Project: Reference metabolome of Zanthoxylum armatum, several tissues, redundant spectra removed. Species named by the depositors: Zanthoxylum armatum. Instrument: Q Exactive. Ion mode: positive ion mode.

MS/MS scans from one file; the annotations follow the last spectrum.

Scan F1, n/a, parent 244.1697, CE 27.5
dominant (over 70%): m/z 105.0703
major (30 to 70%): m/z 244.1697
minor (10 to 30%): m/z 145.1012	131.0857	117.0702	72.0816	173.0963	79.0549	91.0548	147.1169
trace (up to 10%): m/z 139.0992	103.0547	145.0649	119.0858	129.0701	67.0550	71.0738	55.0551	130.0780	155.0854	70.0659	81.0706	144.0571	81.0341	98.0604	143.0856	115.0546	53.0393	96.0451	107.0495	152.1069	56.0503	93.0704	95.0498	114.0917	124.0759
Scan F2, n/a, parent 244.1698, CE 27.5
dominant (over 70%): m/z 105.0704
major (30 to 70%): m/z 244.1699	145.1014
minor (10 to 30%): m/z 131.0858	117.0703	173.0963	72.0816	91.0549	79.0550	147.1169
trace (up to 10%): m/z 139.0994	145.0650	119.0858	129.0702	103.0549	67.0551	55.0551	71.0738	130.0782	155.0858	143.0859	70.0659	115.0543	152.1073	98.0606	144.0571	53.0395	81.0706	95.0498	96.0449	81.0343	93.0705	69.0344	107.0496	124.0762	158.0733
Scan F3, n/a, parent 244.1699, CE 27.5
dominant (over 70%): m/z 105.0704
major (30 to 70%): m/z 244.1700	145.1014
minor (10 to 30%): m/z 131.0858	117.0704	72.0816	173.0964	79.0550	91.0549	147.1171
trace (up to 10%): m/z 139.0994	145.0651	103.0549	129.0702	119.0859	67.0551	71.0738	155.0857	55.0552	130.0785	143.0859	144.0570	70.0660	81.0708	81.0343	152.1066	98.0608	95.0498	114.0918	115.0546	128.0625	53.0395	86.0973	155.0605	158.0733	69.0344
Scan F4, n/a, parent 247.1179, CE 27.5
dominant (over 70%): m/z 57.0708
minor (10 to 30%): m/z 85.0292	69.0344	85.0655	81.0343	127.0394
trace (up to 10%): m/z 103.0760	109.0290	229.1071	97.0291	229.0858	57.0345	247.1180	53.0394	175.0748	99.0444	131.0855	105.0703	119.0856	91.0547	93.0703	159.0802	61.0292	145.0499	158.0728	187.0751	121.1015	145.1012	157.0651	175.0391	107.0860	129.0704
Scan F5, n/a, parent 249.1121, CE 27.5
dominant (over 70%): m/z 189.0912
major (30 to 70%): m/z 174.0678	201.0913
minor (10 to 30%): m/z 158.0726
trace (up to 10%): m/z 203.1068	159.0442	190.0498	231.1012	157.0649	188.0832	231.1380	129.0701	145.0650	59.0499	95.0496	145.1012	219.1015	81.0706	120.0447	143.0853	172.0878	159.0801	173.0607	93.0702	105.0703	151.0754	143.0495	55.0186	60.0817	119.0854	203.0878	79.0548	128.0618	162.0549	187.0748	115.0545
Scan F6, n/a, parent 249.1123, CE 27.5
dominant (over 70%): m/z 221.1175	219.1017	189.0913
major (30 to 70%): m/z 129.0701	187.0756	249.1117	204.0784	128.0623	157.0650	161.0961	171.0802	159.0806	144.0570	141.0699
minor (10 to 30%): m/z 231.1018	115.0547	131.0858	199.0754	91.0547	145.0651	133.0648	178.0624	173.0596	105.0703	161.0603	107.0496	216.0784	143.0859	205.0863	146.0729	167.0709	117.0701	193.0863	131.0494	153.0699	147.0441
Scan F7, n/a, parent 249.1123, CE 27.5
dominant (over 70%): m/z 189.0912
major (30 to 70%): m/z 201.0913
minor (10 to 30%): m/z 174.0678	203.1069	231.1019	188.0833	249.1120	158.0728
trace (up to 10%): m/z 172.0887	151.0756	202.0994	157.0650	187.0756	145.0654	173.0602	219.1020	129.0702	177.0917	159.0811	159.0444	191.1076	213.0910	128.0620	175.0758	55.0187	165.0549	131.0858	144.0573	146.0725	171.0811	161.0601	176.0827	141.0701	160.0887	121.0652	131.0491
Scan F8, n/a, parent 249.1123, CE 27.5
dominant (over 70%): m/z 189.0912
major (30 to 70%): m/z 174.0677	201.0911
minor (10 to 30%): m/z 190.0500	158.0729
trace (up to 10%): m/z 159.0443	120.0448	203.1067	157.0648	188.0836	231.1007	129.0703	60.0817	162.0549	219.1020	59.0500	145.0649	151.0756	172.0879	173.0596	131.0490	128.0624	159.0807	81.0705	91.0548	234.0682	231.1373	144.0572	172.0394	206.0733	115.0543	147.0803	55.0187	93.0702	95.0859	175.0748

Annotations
F1 (244.1697): The ion is C16H22NO+.
F2 (244.1698): The ion is C16H22NO+.
F3 (244.1699): The ion is C16H22NO+. Estimated probability 0.99.
F4 (247.1179): The ion is C11H19O6+.
F5 (249.1121): The ion is C14H17O4+.
F6 (249.1123): The ion is C14H17O4+.
F7 (249.1123): The ion is C14H17O4+.
F8 (249.1123): The ion is C14H17O4+.
